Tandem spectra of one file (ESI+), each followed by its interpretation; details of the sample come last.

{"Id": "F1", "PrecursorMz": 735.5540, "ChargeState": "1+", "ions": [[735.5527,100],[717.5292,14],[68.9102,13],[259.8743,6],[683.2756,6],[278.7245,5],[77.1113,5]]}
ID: Unassigned. RT 19.7 min.

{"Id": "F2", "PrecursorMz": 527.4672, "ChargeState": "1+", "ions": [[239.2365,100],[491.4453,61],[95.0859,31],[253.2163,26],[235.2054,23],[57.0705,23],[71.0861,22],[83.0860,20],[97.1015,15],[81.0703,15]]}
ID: Ion C32H63O5+, likely [M+H]+ of C32H62O5; structure open. Estimated probability 0.78. RT 21.4 min.
Peak assignments: 491.4453 C32H59O3+ (2 H2O lost); 253.2163 C16H29O2+; 239.2365 C16H31O+; 235.2054 C16H27O+; 97.1015 C7H13+; 95.0859 C7H11+; 83.0860 C6H11+; 81.0703 C6H9+; 71.0861 C5H11+; 57.0705 C4H9+

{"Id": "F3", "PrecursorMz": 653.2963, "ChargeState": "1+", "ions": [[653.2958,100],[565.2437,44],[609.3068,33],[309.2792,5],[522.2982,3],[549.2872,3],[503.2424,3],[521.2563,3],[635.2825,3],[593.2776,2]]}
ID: Unassigned. RT 20.3 min.

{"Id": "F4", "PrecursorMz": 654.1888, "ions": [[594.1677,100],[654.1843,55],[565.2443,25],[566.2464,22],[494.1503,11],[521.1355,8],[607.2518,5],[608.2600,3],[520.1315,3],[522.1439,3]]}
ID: No annotation. RT 19.7 min.

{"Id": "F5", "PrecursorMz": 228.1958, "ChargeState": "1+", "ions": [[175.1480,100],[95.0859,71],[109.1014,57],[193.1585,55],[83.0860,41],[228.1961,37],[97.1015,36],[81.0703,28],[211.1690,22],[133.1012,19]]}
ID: Ion formula C13H26NO2+; adduct and structure open. Class: Fatty Acyls. Estimated probability 1.00. RT 19.8 min.
Peak assignments: 228.1961 C13H26NO2+ precursor; 211.1690 C13H23O2+ (NH3 lost); 193.1585 C13H21O+ (H2O + NH3 lost); 175.1480 C13H19+ (2 H2O + NH3 lost); 133.1012 C10H13+ (C3H13NO2 lost); 109.1014 C8H13+; 97.1015 C7H13+; 95.0859 C7H11+; 83.0860 C6H11+; 81.0703 C6H9+

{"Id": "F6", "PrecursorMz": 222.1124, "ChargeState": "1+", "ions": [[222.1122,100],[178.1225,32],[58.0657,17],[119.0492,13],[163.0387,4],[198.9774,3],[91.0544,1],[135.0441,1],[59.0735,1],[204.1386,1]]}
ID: Ion formula C12H16NO3+; adduct and structure open. Estimated probability 1.00. RT 21.9 min.
Candidates for C12H16NO3 [M]+, with the chance of each: C[N+](C)(C)CC(=O)c1ccc(C(=O)O)cc1 (in silico) 9%; C[N+](C)(C)C(C(=O)O)C(=O)c1ccccc1 (in silico) 7%; other 84%
Peak assignments: 222.1122 C12H16NO3+ precursor; 178.1225 C11H16NO+ (CO2 lost); 163.0387 C9H7O3+ (C3H9N lost); 119.0492 C8H7O+; 91.0544 C7H7+; 58.0657 C3H8N+

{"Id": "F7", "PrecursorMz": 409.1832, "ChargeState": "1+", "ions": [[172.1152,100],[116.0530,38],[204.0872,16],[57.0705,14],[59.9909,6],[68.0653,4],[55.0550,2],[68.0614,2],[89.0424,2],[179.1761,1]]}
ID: No confident match or formula. RT 20.2 min.

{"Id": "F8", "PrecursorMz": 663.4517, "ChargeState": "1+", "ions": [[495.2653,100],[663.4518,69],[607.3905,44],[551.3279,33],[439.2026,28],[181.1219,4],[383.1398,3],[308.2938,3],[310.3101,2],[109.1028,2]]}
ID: Tris(2,4-di-tert-butylphenyl)phosphate, C42H63O4P, [M+H]+, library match (level 2). SMILES CC(C)(C)c1ccc(OP(=O)(Oc2ccc(C(C)(C)C)cc2C(C)(C)C)Oc2ccc(C(C)(C)C)cc2C(C)(C)C)c(C(C)(C)C)c1 Isomers are not excluded. RT 20.9 min.
Peak assignments: 663.4518 C42H64O4P+ precursor; 607.3905 C38H56O4P+ (C4H8 lost); 551.3279 C34H48O4P+; 495.2653 C30H40O4P+; 439.2026 C26H32O4P+; 383.1398 C22H24O4P+

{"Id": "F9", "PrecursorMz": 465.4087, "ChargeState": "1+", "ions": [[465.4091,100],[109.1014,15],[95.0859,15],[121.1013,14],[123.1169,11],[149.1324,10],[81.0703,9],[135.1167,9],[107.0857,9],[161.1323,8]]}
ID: Ion formula C33H53O+; adduct and structure open. This ion alone may not settle the call. Estimated probability 0.92. RT 20.5 min.
Peak assignments: 465.4091 C33H53O+ precursor; 161.1323 C12H17+; 149.1324 C11H17+; 135.1167 C10H15+; 123.1169 C9H15+; 121.1013 C9H13+; 109.1014 C8H13+; 107.0857 C8H11+; 95.0859 C7H11+; 81.0703 C6H9+

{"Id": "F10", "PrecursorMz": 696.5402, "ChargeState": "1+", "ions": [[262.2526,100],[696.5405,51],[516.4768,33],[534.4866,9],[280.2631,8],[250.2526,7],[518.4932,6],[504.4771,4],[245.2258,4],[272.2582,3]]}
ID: Ion C40H74NO8+, likely [M+H]+ of C40H73NO8; structure open. Estimated probability 0.95. RT 21.8 min.
Peak assignments: 696.5405 C40H74NO8+ precursor; 534.4866 C34H64NO3+; 518.4932 C34H64NO2+; 516.4768 C34H62NO2+; 280.2631 C18H34NO+; 262.2526 C18H32N+; 250.2526 C17H32N+

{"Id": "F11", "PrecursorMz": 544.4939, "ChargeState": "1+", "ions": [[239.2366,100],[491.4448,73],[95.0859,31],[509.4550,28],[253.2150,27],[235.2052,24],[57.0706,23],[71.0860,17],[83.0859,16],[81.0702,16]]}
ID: Ion C32H66NO5+, likely [M+NH4]+ of C32H62O5; structure open. Estimated probability 0.99. RT 21.4 min.
Peak assignments: 509.4550 C32H61O4+ (H2O + NH3 lost); 491.4448 C32H59O3+ (2 H2O + NH3 lost); 239.2366 C16H31O+; 235.2052 C16H27O+; 95.0859 C7H11+; 83.0859 C6H11+; 81.0702 C6H9+; 71.0860 C5H11+; 57.0706 C4H9+

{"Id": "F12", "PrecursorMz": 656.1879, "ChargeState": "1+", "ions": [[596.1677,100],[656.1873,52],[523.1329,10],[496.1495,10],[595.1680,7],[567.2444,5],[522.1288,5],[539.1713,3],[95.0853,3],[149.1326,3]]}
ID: Unknown. RT 19.8 min.

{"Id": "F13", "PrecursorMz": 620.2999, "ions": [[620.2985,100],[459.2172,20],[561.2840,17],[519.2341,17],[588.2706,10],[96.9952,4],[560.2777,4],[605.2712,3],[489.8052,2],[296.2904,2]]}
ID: Unassigned. RT 21.2 min.

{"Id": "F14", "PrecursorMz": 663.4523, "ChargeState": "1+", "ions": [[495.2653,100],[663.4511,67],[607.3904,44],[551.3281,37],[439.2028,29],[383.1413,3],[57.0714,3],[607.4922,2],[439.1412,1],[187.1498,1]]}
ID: [M+H]+, C42H63O4P, CC(C)(C)c1ccc(OP(=O)(Oc2ccc(C(C)(C)C)cc2C(C)(C)C)Oc2ccc(C(C)(C)C)cc2C(C)(C)C)c(C(C)(C)C)c1, Tris(2,4-di-tert-butylphenyl)phosphate [level 2] Regioisomers cannot be ruled out by MS2. Compound class: Organic phosphoric acids and derivatives. RT 21.7 min.
Peak assignments: 663.4511 C42H64O4P+ precursor; 607.3904 C38H56O4P+ (C4H8 lost); 551.3281 C34H48O4P+; 495.2653 C30H40O4P+; 439.2028 C26H32O4P+; 383.1413 C22H24O4P+

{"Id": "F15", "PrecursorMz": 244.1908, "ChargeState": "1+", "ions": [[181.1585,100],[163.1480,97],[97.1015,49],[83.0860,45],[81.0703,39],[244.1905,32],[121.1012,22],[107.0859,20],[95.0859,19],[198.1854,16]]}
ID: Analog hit: Brassylic acid | O=C(O)CCCCCCCCCCCC(=O)O | [M+H]+ | delta -0.9840 | +HN -O. (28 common, 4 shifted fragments) Formula C13H25NO3, [M+H]+. Suggests O replaced by NH (such as acid to amide). The link is tentative. RT 19.8 min.
Peak assignments: 244.1905 C13H26NO3+ precursor; 198.1854 C12H24NO+ (CH2O2 lost); 181.1585 C12H21O+ (CH5NO2 lost); 163.1480 C12H19+ (CH7NO3 lost); 121.1012 C9H13+; 107.0859 C8H11+; 97.1015 C7H13+; 95.0859 C7H11+; 83.0860 C6H11+; 81.0703 C6H9+

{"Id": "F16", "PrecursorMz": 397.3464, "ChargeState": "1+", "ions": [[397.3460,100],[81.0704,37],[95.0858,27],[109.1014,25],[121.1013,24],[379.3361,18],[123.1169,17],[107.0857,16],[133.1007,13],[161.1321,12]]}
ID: Ion formula C28H45O+; adduct and structure open. Class: Steroids and steroid derivatives. Estimated probability 1.00. RT 20.3 min.
Candidates for C28H44O [M+H]+, with the chance of each: ergosta-5,7,24(28)-trien-3beta-ol, C=C(CCC(C)C1CCC2C3=CC=C4CC(O)CCC4(C)C3CCC21C)C(C)C 8%; Vitamin D2, C=C1CCC(O)CC1=CC=C1CCCC2(C)C1CCC2C(C)C=CC(C)C(C)C 5%; other 87%
Peak assignments: 397.3460 C28H45O+ precursor; 379.3361 C28H43+ (H2O lost); 161.1321 C12H17+; 133.1007 C10H13+; 123.1169 C9H15+; 121.1013 C9H13+; 109.1014 C8H13+; 107.0857 C8H11+; 95.0858 C7H11+; 81.0704 C6H9+

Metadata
Species: Solanum
MS platform: Q Exactive Plus
Preparation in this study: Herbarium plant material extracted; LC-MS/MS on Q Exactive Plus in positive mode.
This injection: material: herbarium plant specimen; method: positive mode, Q Exactive Plus
Data set: RFA Herbarium Solanum samples 2018
Tags: Solanum, Herbarium
Accession: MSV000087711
